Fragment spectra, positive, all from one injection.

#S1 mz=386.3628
moderate (5 to 30%) at m/z 86.0965 [C5H12N+].
major (over 30%) at m/z 386.3629 [C23H48NO3+ (precursor)],162.1125 [C7H16NO3+].
What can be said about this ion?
The ion is C23H48NO3+. Confidence 0.97. Elutes at 6.4 min.

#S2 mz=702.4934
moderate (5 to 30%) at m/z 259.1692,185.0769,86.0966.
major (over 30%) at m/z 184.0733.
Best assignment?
Unknown. Elutes at 6.5 min.

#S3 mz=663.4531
minor (up to 5%) at m/z 456.5138,351.2400,276.0969.
moderate (5 to 30%) at m/z 383.1416 [C22H24O4P+],663.4535 [C42H64O4P+ (precursor)],327.0779,115.0757,97.0649.
major (over 30%) at m/z 495.2649 [C30H40O4P+],551.3298 [C34H48O4P+],607.3904 [C38H56O4P+ loss of C4H8],439.2024 [C26H32O4P+].
Best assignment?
Neutral formula C42H63O4P ([M+H]+); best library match Tris(2,4-di-tert-butylphenyl)phosphate, SMILES CC(C)(C)c1ccc(OP(=O)(Oc2ccc(C(C)(C)C)cc2C(C)(C)C)Oc2ccc(C(C)(C)C)cc2C(C)(C)C)c(C(C)(C)C)c1. Belongs to Organic phosphoric acids and derivatives. Elutes at 6.6 min.

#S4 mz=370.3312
moderate (5 to 30%) at m/z 100.0757 [C5H10NO+].
major (over 30%) at m/z 86.0965 [C5H12N+],132.1019 [C6H14NO2+].
Which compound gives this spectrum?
Likely formula C22H43NO3 ([M+H]+, ion C22H44NO3+). Class: Carboxylic acids and derivatives. Confidence 0.99. Elutes at 6.6 min.
Structure candidates for C22H43NO3 [M+H]+, most likely first: Leu-C16:0, CCCCCCCCCCCCCCCC(=O)NC(CC(C)C)C(=O)O, p=30%; N-Palmitoyl isoleucine, CCCCCCCCCCCCCCCC(=O)NC(C(=O)O)C(C)CC, p=9%; not listed, p=61%

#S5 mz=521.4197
moderate (5 to 30%) at m/z 119.0855 [C9H11+],107.0854 [C8H11+],161.1324 [C12H17+],485.3992 [C32H53O3+ loss of 2 H2O],111.1168 [C8H15+],147.0653 [C6H11O4+],123.1167 [C9H15+],223.1692 [C14H23O2+],135.1167 [C10H15+],147.1167 [C11H15+],175.1481 [C13H19+],105.0698 [C8H9+].
major (over 30%) at m/z 101.0597 [C5H9O2+],111.0440 [C6H7O2+],95.0855 [C7H11+],81.0700 [C6H9+],129.0545 [C6H9O3+],97.1012 [C7H13+],83.0856 [C6H11+],109.1012 [C8H13+],521.4206 [C32H57O5+ (precursor)],503.4092 [C32H55O4+ loss of H2O],121.1011 [C9H13+],93.0699 [C7H9+],133.1011 [C10H13+],83.0492 [C5H7O+],391.3574 [C26H47O2+],467.3878 [C32H51O2+ loss of 3 H2O].
Annotation?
Ion formula probably C32H57O5+. Confidence 0.72. Elutes at 6.7 min.

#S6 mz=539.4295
moderate (5 to 30%) at m/z 245.2262 [C18H29+].
major (over 30%) at m/z 101.0596 [C5H9O2+],503.4093 [C32H55O4+ loss of 2 H2O],95.0855 [C7H11+],129.0545 [C6H9O3+],111.0440 [C6H7O2+],97.1012 [C7H13+],521.4206 [C32H57O5+ loss of H2O],81.0700 [C6H9+],83.0856 [C6H11+],391.3576 [C26H47O2+],109.1012 [C8H13+],343.2633,121.1011 [C9H13+],467.3885 [C32H51O2+ loss of H8O4],223.1691 [C14H23O2+],485.3985 [C32H53O3+ loss of 3 H2O],133.1013 [C10H13+],147.0648 [C6H11O4+],93.0699 [C7H9+],111.1168 [C8H15+],135.1167 [C10H15+],161.1326 [C12H17+],123.1167 [C9H15+],107.0855 [C8H11+],263.2365 [C18H31O+],163.1480 [C12H19+],119.0856 [C9H11+].
Best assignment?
Ion formula probably C32H59O6+. This ion alone may not settle the call. Confidence 0.59. Elutes at 6.7 min.

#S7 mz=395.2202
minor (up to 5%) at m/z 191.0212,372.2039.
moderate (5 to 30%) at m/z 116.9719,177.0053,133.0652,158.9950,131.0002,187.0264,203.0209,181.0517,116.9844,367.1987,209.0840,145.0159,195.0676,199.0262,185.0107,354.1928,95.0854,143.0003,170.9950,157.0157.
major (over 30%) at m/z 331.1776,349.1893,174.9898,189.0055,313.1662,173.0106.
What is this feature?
No annotation. Elutes at 6.7 min.

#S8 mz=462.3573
moderate (5 to 30%) at m/z 149.0961 [C10H13O+],97.1011 [C7H13+],135.1167 [C10H15+],133.1012 [C10H13+],161.1326 [C12H17+],125.0960 [C8H13O+],139.1118 [C9H15O+].
major (over 30%) at m/z 81.0700 [C6H9+],277.2159 [C18H29O2+],231.1743 [C16H23O+],147.0803 [C10H11O+],121.0647 [C8H9O+],109.1011 [C8H13+],93.0699 [C7H9+],95.0855 [C7H11+],163.1117 [C11H15O+],173.1175 [C9H17O3+],105.0699 [C8H9+],147.1168 [C11H15+],107.0855 [C8H11+],203.1430 [C14H19O+],121.1011 [C9H13+],119.0855 [C9H11+],79.0544 [C6H7+],83.0856 [C6H11+],135.0803 [C9H11O+],295.2265 [C18H31O3+],109.0647 [C7H9O+].
What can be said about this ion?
C28H48NO4+ fits the precursor and fragments; [M+H]+ of C28H47NO4. Structure not assigned. Elutes at 6.7 min.

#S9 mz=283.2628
moderate (5 to 30%) at m/z 111.0804 [C7H11O+],153.1271 [C10H17O+],191.1790,111.1168 [C8H15+],195.1747 [C13H23O+ loss of C5H12O],123.1170 [C9H15+],115.0752 [C6H11O2+],181.1587 [C12H21O+],167.1434 [C11H19O+],137.1325 [C10H17+].
major (over 30%) at m/z 95.0856 [C7H11+],135.1168 [C10H15+],247.2425 [C18H31+ loss of 2 H2O],83.0857 [C6H11+],97.1013 [C7H13+],121.1011 [C9H13+],149.1326 [C11H17+],81.0701 [C6H9+],139.1119 [C9H15O+],109.1014 [C8H13+],163.1481,107.0856 [C8H11+],85.1013 [C6H13+],93.0702 [C7H9+],265.2517 [C18H33O+ loss of H2O],97.0648 [C6H9O+],125.0962 [C8H13O+],177.1639.
Best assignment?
The ion is C18H35O2+. Confidence 1.00. Elutes at 6.8 min.

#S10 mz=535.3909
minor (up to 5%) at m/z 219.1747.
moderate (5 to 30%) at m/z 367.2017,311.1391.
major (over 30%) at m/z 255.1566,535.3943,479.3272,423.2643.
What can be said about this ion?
Unassigned. Elutes at 6.8 min.

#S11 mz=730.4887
moderate (5 to 30%) at m/z 163.1115 [C11H15O+],471.1945,219.1740 [C15H23O+],489.2120 [C26H33O9+],415.1746 [C23H27O7+],583.3270,107.0490 [C7H7O+],83.0492 [C5H7O+],527.2661,149.0600 [C9H9O2+],545.2737 [C30H41O9+].
major (over 30%) at m/z 323.1487 [C17H23O6+],379.2112 [C21H31O6+].
What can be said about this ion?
Likely formula C42H64O9 ([M+NH4]+, ion C42H68NO9+). Class: Benzene and substituted derivatives. Confidence 0.91. Elutes at 6.9 min.
Structure candidates for C42H64O9 [M+NH4]+, most likely first: CCC(=O)OCC(CO)(COC(=O)CCc1cc(C(C)(C)C)c(O)c(C(C)(C)C)c1)COC(=O)CCc1cc(C(C)(C)C)c(O)c(C(C)(C)C)c1 (in silico), p=12%; CC(C)(C)c1cc(CCC(=O)OCC(CO)(COCC2CO2)COC(=O)CCc2cc(C(C)(C)C)c(O)c(C(C)(C)C)c2)cc(C(C)(C)C)c1O (in silico), p=8%; not listed, p=80%

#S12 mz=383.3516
moderate (5 to 30%) at m/z 81.0702 [C6H9+],171.0809,80.9477,153.8727,100.0754,76.9668.
major (over 30%) at m/z 109.1013 [C8H13+],133.0647.
Best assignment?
Likely formula C24H46O3 ([M+H]+, ion C24H47O3+). Confidence 0.93. Elutes at 6.9 min.
Structure candidates for C24H46O3 [M+H]+, most likely first: CCCCCCCCCCCCCCCC(=O)OC(C)(C)C1CCC(C)O1 (in silico), p=9%; Lauric anhydride, CCCCCCCCCCCC(=O)OC(=O)CCCCCCCCCCC, p=6%; CCCCCCCCCCCCCCCC(=O)OC(C)C1CCC(O)CC1 (in silico), p=4%; not listed, p=81%

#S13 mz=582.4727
moderate (5 to 30%) at m/z 102.0913 [C5H12NO+],123.1167 [C9H15+],81.0700 [C6H9+],115.0390 [C5H7O3+],84.0808 [C5H10N+].
major (over 30%) at m/z 368.3524 [C23H46NO2+],311.2939 [C20H39O2+],582.4728 [C34H64NO6+ (precursor)].
What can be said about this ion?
The ion is C34H64NO6+. Confidence 0.93. Elutes at 6.9 min.

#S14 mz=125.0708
minor (up to 5%) at m/z 83.0604 [C4H7N2+ loss of C2H2O],97.0762 [C5H9N2+ loss of CO],107.0603 [C6H7N2+ loss of H2O].
moderate (5 to 30%) at m/z 84.0445 [C4H6NO+ loss of C2H3N].
major (over 30%) at m/z 125.0710 [C6H9N2O+ (precursor)].
Identity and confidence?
The ion is C6H9N2O+. Confidence 1.00. Elutes at 7.1 min.

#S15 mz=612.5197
moderate (5 to 30%) at m/z 405.3732 [C27H49O2+],93.0699 [C7H9+],107.0855 [C8H11+],133.1012 [C10H13+],137.1325 [C10H17+],119.0856 [C9H11+],111.1168 [C8H15+],135.1167 [C10H15+],375.3630 [C26H47O+],149.1324 [C11H17+],277.2160 [C18H29O2+],79.0544 [C6H7+],161.1327 [C12H17+],169.1223 [C10H17O2+].
major (over 30%) at m/z 81.0700 [C6H9+],95.0856 [C7H11+],559.4723 [C36H63O4+ loss of 2 H2O + NH3],279.2315 [C18H31O2+],121.1011 [C9H13+],109.1012 [C8H13+],139.1116 [C9H15O+],391.3570 [C26H47O2+],97.1012 [C7H13+],577.4825 [C36H65O5+ loss of H2O + NH3],123.1167 [C9H15+],435.3469,203.1277 [C10H19O4+],83.0856 [C6H11+].
Best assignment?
Likely formula C36H66O6 ([M+NH4]+, ion C36H70NO6+). Confidence 0.92. Elutes at 7.1 min.

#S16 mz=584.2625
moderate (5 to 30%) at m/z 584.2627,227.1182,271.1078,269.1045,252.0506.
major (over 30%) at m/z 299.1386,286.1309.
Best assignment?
No annotation. Elutes at 7.1 min.

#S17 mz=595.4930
moderate (5 to 30%) at m/z 135.1168 [C10H15+],123.1168 [C9H15+],405.3733 [C27H49O2+],111.1168 [C8H15+],133.1012 [C10H13+],119.0855 [C9H11+],277.2166 [C18H29O2+],147.1166 [C11H15+],149.1324 [C11H17+],125.0959 [C8H13O+],79.0544 [C6H7+],137.1325 [C10H17+],161.1323 [C12H17+].
major (over 30%) at m/z 95.0855 [C7H11+],81.0700 [C6H9+],559.4720 [C36H63O4+ loss of 2 H2O],121.1011 [C9H13+],391.3567 [C26H47O2+],97.1012 [C7H13+],139.1117 [C9H15O+],109.1011 [C8H13+],83.0857 [C6H11+],279.2316 [C18H31O2+],93.0699 [C7H9+],107.0856 [C8H11+],203.1279 [C10H19O4+],577.4838 [C36H65O5+ loss of H2O],435.3467 [C27H47O4+].
What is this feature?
The ion is C36H67O6+. Class: Fatty Acyls. Confidence 0.92. Elutes at 7.2 min.

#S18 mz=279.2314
minor (up to 5%) at m/z 161.1326 [C12H17+],187.1479.
moderate (5 to 30%) at m/z 123.1168 [C9H15+],137.1326 [C10H17+],121.1011 [C9H13+],135.1168 [C10H15+],107.0855 [C8H11+],93.0699 [C7H9+],173.1324,261.2215 [C18H29O+ loss of H2O],149.1325 [C11H17+],131.0856 [C10H11+],159.1172,79.0543 [C6H7+],151.1484 [C11H19+],219.0568,147.1169 [C11H15+],243.2112 [C18H27+ loss of 2 H2O],83.0857 [C6H11+],133.1014 [C10H13+],119.0855 [C9H11+],195.1381 [C12H19O2+ loss of C6H12],163.1483 [C12H19+],209.1534 [C13H21O2+ loss of C5H10].
major (over 30%) at m/z 95.0856 [C7H11+],81.0701 [C6H9+],279.2316 [C18H31O2+ (precursor)],109.1012 [C8H13+].
What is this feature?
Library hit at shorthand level: FA 18:3 | C18H30O2 | [M+H]+. Double-bond position and branching are not determined. Compound class: fatty acid. Possibly an in-source product of S15. Elutes at 7.2 min.

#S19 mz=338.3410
moderate (5 to 30%) at m/z 135.1167 [C10H15+],111.1168 [C8H15+],121.1011 [C9H13+],109.1012 [C8H13+],149.1326 [C11H17+],114.0913 [C6H12NO+],100.0757 [C5H10NO+],123.1167 [C9H15+],111.0804 [C7H11O+],107.0855 [C8H11+],85.1013 [C6H13+],97.0648 [C6H9O+],93.0698 [C7H9+],163.1481 [C12H19+],128.1070 [C7H14NO+],125.0962 [C8H13O+],125.1324 [C9H17+],139.1117 [C9H15O+],142.1227 [C8H16NO+],177.1641 [C13H21+],86.0601 [C4H8NO+].
major (over 30%) at m/z 338.3414 [C22H44NO+ (precursor)],97.1012 [C7H13+],83.0856 [C6H11+],321.3149 [C22H41O+ loss of NH3],303.3041 [C22H39+ loss of H2O + NH3],95.0855 [C7H11+],81.0700 [C6H9+].
Identity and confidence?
Likely formula C22H43NO ([M+H]+, ion C22H44NO+). Class: Fatty Acyls. Confidence 0.97. Elutes at 7.3 min.

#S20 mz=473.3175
moderate (5 to 30%) at m/z 249.0672 [C13H14O3P+],473.3177 [C29H46O3P+ (precursor)].
major (over 30%) at m/z 361.1926 [C21H30O3P+],305.1295 [C17H22O3P+],417.2551 [C25H38O3P+ loss of C4H8].
Best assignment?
Likely formula C29H45O3P ([M+H]+, ion C29H46O3P+). Class: Benzene and substituted derivatives. Confidence 0.93. Elutes at 7.3 min.
Structure candidates for C29H45O3P [M+H]+, most likely first: CC(C)(C)c1ccc(OP(C)(=O)Oc2ccc(C(C)(C)C)cc2C(C)(C)C)c(C(C)(C)C)c1, p=25%; bis(2,4-ditert-butylphenyl) methyl phosphite, COP(Oc1ccc(C(C)(C)C)cc1C(C)(C)C)Oc1ccc(C(C)(C)C)cc1C(C)(C)C, p=14%; Cc1cc(C(C)(C)C)c(OP(O)Oc2ccc(C(C)(C)C)cc2C(C)(C)C)c(C(C)(C)C)c1, p=11%; not listed, p=50%

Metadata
Sample origin: Homo sapiens
Acquired on: Q Exactive
Preparation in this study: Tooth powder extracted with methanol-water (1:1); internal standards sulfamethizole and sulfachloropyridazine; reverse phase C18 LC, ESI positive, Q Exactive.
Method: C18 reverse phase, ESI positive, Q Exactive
Material: tooth powder
Clinical group: no disease reported
Extract: methanol-water (1:1)
Dataset: phase2 1000 teeth
MassIVE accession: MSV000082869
